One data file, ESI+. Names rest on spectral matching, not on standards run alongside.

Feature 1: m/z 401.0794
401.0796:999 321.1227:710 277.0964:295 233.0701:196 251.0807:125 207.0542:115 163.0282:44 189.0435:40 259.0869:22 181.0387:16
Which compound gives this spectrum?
No confident match or formula. Eluted at 2.3 min.

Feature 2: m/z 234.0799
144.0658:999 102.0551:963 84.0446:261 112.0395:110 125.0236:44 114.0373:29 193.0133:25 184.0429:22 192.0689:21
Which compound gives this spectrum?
The ion is C9H16NO4S+. Likely class: Carboxylic acids and derivatives. Estimated probability 0.98. Eluted at 2.1 min.
Assigned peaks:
84.0446 = C4H6NO+
102.0551 = C4H8NO2+
112.0395 = C5H6NO2+
125.0236 = C6H5O3+
144.0658 = C6H10NO3+

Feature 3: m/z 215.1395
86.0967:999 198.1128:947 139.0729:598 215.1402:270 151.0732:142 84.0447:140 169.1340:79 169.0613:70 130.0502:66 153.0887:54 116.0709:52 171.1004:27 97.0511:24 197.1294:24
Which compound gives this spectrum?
C10H19N2O3+; most likely C10H18N2O3 as [M+H]+. No structure assigned. Likely class: Carboxylic acids and derivatives. Estimated probability 0.95. Eluted at 2.0 min.
Assigned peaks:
84.0447 = C4H6NO+
86.0967 = C5H12N+
116.0709 = C5H10NO2+
130.0502 = C5H8NO3+
169.1340 = C9H17N2O+
198.1128 = C10H16NO3+
215.1402 = precursor
Candidates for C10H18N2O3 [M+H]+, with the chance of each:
2-amino-5-oxo-5-piperidin-1-ylpentanoic acid, NC(CCC(=O)N1CCCCC1)C(=O)O (in silico): 0.13
not listed: 0.87

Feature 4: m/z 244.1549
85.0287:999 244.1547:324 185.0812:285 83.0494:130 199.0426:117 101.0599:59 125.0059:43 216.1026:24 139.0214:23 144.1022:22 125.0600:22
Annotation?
C12H22NO4, seen as [M]+: CAR 5:1. (acylcarnitine). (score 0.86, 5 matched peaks). Eluted at 3.0 min.
Assigned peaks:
83.0494 = C5H7O+
85.0287 = C4H5O2+
101.0599 = C5H9O2+
144.1022 = C7H14NO2+
185.0812 = C9H13O4+
244.1547 = precursor

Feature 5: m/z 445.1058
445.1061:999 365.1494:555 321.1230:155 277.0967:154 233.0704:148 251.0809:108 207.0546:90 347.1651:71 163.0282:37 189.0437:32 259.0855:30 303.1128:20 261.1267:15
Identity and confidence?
No confident match or formula. Eluted at 2.7 min.

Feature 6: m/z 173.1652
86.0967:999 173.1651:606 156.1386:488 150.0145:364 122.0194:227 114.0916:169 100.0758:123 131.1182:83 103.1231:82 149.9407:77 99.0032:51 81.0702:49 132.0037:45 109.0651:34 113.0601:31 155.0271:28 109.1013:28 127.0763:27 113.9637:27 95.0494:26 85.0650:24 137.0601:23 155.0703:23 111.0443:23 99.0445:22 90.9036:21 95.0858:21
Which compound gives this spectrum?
C9H21N2O+; most likely C9H20N2O as [M+H]+. No structure assigned. Likely class: Carboximidic acids and derivatives. Estimated probability 0.95. Eluted at 1.4 min.
Assigned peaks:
81.0702 = C6H9+
86.0967 = C5H12N+
100.0758 = C5H10NO+
103.1231 = C5H15N2+
114.0916 = C6H12NO+
131.1182 = C6H15N2O+
156.1386 = C9H18NO+
173.1651 = precursor
Candidates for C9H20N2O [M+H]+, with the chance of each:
N-(5-aminopentyl)-2-methylpropanamide, CC(C)C(=O)NCCCCCN: 0.06
N-(5-aminopentyl)butanamide, CCCC(=O)NCCCCCN (in silico): 0.04
not listed: 0.90

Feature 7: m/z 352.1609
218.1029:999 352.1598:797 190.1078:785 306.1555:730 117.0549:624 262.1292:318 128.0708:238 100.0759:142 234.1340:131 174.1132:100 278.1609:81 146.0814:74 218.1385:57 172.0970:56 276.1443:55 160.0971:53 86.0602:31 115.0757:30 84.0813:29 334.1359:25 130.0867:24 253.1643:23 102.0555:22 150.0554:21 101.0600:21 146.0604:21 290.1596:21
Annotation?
The ion is C14H26NO9+. Likely class: Carboxylic acids and derivatives. Estimated probability 1.00. Eluted at 2.7 min.
Assigned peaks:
100.0759 = C5H10NO+
117.0549 = C5H9O3+
128.0708 = C6H10NO2+
146.0814 = C6H12NO3+
160.0971 = C7H14NO3+
172.0970 = C8H14NO3+
174.1132 = C8H16NO3+
190.1078 = C8H16NO4+
218.1029 = C9H16NO5+
218.1385 = C10H20NO4+
234.1340 = C10H20NO5+
262.1292 = C11H20NO6+
276.1443 = C12H22NO6+
278.1609 = C12H24NO6+
306.1555 = C13H24NO7+
352.1598 = precursor

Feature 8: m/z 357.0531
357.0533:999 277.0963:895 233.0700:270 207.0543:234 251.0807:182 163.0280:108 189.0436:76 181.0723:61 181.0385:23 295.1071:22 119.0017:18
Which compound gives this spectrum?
No annotation. Eluted at 1.9 min.

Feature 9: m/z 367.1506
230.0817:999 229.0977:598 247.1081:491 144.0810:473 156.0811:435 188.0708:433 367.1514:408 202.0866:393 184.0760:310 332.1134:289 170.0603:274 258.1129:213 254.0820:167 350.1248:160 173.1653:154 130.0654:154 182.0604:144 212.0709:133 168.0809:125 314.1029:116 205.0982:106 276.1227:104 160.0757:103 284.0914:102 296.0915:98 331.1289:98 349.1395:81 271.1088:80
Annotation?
Formula C17H22N2O7 ([M+H]+), rings plus double bonds: 8. No structure assigned. Eluted at 1.4 min.
Assigned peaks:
130.0654 = C9H8N+
144.0810 = C10H10N+
156.0811 = C11H10N+
160.0757 = C10H10NO+
168.0809 = C12H10N+
170.0603 = C11H8NO+
182.0604 = C12H8NO+
184.0760 = C12H10NO+
188.0708 = C11H10NO2+
202.0866 = C12H12NO2+
205.0982 = C11H13N2O2+
229.0977 = C13H13N2O2+
230.0817 = C13H12NO3+
247.1081 = C13H15N2O3+
254.0820 = C15H12NO3+
258.1129 = C15H16NO3+
271.1088 = C15H15N2O3+
276.1227 = C15H18NO4+
284.0914 = C16H14NO4+
296.0915 = C17H14NO4+
314.1029 = C17H16NO5+
331.1289 = C17H19N2O5+
332.1134 = C17H18NO6+
349.1395 = C17H21N2O6+
350.1248 = C17H20NO7+
367.1514 = precursor

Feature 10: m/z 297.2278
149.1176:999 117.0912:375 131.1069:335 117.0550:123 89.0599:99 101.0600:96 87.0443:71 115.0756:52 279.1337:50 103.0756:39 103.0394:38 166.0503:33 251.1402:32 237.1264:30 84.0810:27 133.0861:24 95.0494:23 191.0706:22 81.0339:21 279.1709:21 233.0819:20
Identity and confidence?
The ion is C14H33O6+. Estimated probability 0.98. Eluted at 3.1 min.
Assigned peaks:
87.0443 = C4H7O2+
89.0599 = C4H9O2+
101.0600 = C5H9O2+
115.0756 = C6H11O2+
117.0550 = C5H9O3+
117.0912 = C6H13O2+
131.1069 = C7H15O2+
149.1176 = C7H17O3+

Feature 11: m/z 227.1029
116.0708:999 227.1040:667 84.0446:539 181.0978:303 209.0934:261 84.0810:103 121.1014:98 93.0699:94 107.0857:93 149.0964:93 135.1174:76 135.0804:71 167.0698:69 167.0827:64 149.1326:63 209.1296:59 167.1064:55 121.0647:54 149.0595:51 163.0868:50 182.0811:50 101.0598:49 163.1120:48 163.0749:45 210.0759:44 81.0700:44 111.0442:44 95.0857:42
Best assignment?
C10H15N2O4+; most likely C10H14N2O4 as [M+H]+. No structure assigned. Likely class: Carboxylic acids and derivatives. Estimated probability 0.84. Eluted at 1.3 min.
Assigned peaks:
81.0700 = C6H9+
84.0446 = C4H6NO+
84.0810 = C5H10N+
93.0699 = C7H9+
95.0857 = C7H11+
101.0598 = C5H9O2+
107.0857 = C8H11+
111.0442 = C6H7O2+
116.0708 = C5H10NO2+
121.0647 = C8H9O+
121.1014 = C9H13+
135.0804 = C9H11O+
149.0595 = C9H9O2+
163.0868 = C9H11N2O+
167.0698 = C9H11O3+
167.0827 = C8H11N2O2+
181.0978 = C9H13N2O2+
182.0811 = C9H12NO3+
209.0934 = C10H13N2O3+
210.0759 = C10H12NO4+
227.1040 = precursor

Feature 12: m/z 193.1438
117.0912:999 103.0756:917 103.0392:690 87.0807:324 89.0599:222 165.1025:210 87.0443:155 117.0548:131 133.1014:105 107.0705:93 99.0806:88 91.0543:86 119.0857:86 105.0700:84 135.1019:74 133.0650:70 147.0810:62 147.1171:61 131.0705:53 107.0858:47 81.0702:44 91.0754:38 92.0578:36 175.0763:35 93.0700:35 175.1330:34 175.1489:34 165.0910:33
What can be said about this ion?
C9H21O4+; most likely C9H20O4 as [M+H]+. No structure assigned. Likely class: Organooxygen compounds. Estimated probability 0.98. Eluted at 3.2 min.
Assigned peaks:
81.0702 = C6H9+
87.0443 = C4H7O2+
87.0807 = C5H11O+
89.0599 = C4H9O2+
91.0543 = C7H7+
99.0806 = C6H11O+
103.0392 = C4H7O3+
103.0756 = C5H11O2+
105.0700 = C8H9+
107.0705 = C4H11O3+
107.0858 = C8H11+
117.0912 = C6H13O2+
131.0705 = C6H11O3+
135.1019 = C6H15O3+

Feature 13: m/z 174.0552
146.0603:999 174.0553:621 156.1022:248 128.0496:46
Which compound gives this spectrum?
C10H8NO2+; most likely C10H7NO2 as [M+H]+. No structure assigned. Estimated probability 0.97. Eluted at 2.8 min.
Assigned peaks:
128.0496 = C9H6N+
146.0603 = C9H8NO+
174.0553 = precursor
Candidates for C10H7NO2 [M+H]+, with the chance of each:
2-quinolinecarboxylic acid, O=C(O)c1ccc2ccccc2n1: 0.47
not listed: 0.53

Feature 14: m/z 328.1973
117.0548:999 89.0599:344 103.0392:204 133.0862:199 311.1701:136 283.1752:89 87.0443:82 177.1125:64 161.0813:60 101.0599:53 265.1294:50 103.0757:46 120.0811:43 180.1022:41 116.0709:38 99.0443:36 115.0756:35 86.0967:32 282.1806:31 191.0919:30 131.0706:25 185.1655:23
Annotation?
C13H30NO8+; most likely C13H26O8 as [M+NH4]+. No structure assigned. Likely class: Carboxylic acids and derivatives. Estimated probability 0.99. Eluted at 3.1 min.
Assigned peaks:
87.0443 = C4H7O2+
89.0599 = C4H9O2+
101.0599 = C5H9O2+
103.0392 = C4H7O3+
103.0757 = C5H11O2+
117.0548 = C5H9O3+
161.0813 = C7H13O4+
177.1125 = C8H17O4+
180.1022 = C10H14NO2+
265.1294 = C11H21O7+
283.1752 = C12H27O7+
311.1701 = C13H27O8+
Candidates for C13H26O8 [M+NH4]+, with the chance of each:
COC(=O)COCCOCCOCCOCCOCCO: 0.07
O=COCCOCCOCCOCCOCCOCCO: 0.05
not listed: 0.88

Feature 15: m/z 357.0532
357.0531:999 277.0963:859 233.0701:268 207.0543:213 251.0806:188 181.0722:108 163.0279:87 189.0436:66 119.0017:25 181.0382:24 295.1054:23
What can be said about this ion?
Unassigned. Eluted at 1.8 min.

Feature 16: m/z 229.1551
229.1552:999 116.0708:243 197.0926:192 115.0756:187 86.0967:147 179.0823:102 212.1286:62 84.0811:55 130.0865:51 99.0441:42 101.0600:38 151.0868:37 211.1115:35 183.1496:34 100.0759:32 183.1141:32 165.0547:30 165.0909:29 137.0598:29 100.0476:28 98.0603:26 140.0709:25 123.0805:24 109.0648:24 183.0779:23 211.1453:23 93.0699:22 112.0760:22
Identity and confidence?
C11H21N2O3+; most likely C11H20N2O3 as [M+H]+. No structure assigned. Likely class: Carboxylic acids and derivatives. Estimated probability 0.90. Eluted at 2.1 min.
Assigned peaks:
84.0811 = C5H10N+
86.0967 = C5H12N+
93.0699 = C7H9+
98.0603 = C5H8NO+
99.0441 = C5H7O2+
100.0759 = C5H10NO+
101.0600 = C5H9O2+
109.0648 = C7H9O+
112.0760 = C6H10NO+
115.0756 = C6H11O2+
116.0708 = C5H10NO2+
123.0805 = C8H11O+
130.0865 = C6H12NO2+
137.0598 = C8H9O2+
140.0709 = C7H10NO2+
151.0868 = C8H11N2O+
165.0909 = C10H13O2+
183.1141 = C9H15N2O2+
183.1496 = C10H19N2O+
211.1453 = C11H19N2O2+
212.1286 = C11H18NO3+
229.1552 = precursor

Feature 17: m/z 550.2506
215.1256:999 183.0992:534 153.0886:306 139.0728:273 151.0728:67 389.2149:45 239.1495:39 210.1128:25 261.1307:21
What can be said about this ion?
No confident match or formula. Eluted at 1.7 min.

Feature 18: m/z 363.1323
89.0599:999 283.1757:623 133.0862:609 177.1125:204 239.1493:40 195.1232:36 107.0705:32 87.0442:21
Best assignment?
The ion is C12H27O10S+. This ion alone may not settle the call. Estimated probability 0.97. Eluted at 2.4 min.
Assigned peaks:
89.0599 = C4H9O2+
177.1125 = C8H17O4+
283.1757 = C12H27O7+

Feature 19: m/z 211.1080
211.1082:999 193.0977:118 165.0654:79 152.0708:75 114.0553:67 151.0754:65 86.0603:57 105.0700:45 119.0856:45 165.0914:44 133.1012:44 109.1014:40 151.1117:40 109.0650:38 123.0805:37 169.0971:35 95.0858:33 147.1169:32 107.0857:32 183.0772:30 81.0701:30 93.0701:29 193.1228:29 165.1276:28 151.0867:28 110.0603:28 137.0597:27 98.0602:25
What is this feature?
The ion is C10H15N2O3+. Estimated probability 0.98. Eluted at 1.4 min.
Assigned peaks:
81.0701 = C6H9+
86.0603 = C4H8NO+
93.0701 = C7H9+
95.0858 = C7H11+
98.0602 = C5H8NO+
105.0700 = C8H9+
107.0857 = C8H11+
109.0650 = C7H9O+
109.1014 = C8H13+
110.0603 = C6H8NO+
114.0553 = C5H8NO2+
119.0856 = C9H11+
123.0805 = C8H11O+
137.0597 = C8H9O2+
151.0754 = C9H11O2+
151.0867 = C8H11N2O+
152.0708 = C8H10NO2+
165.0654 = C8H9N2O2+
169.0971 = C8H13N2O2+
183.0772 = C8H11N2O3+
193.0977 = C10H13N2O2+
211.1082 = precursor

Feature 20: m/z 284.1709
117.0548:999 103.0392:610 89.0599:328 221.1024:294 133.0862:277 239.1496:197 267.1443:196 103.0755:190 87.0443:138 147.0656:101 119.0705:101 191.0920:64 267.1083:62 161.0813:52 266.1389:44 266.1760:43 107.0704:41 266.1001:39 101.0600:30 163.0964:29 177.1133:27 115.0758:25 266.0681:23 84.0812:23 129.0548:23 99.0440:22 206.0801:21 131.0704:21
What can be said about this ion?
C11H26NO7+; most likely C11H22O7 as [M+NH4]+. No structure assigned. Likely class: Carboxylic acids and derivatives. Estimated probability 0.94. Eluted at 2.6 min.
Assigned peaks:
87.0443 = C4H7O2+
89.0599 = C4H9O2+
103.0392 = C4H7O3+
103.0755 = C5H11O2+
107.0704 = C4H11O3+
117.0548 = C5H9O3+
119.0705 = C5H11O3+
147.0656 = C6H11O4+
191.0920 = C8H15O5+
221.1024 = C9H17O6+
239.1496 = C10H23O6+
267.1443 = C11H23O7+

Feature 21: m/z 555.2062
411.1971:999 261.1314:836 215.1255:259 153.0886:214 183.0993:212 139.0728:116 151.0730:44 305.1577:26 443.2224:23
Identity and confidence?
Unknown. Eluted at 1.7 min.

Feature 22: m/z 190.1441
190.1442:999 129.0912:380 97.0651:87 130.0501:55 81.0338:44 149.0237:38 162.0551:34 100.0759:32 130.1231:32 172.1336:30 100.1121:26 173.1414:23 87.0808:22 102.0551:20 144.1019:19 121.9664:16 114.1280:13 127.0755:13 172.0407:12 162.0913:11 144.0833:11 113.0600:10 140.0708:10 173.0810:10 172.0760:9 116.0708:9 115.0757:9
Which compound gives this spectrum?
The ion is C9H20NO3+. Estimated probability 0.97. Eluted at 2.7 min.
Assigned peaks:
81.0338 = C5H5O+
87.0808 = C5H11O+
97.0651 = C6H9O+
100.0759 = C5H10NO+
100.1121 = C6H14N+
102.0551 = C4H8NO2+
129.0912 = C7H13O2+
130.1231 = C7H16NO+
144.1019 = C7H14NO2+
172.1336 = C9H18NO2+
190.1442 = precursor

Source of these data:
Source given for the study: environmental samples
Instrument: Q Exactive
Material: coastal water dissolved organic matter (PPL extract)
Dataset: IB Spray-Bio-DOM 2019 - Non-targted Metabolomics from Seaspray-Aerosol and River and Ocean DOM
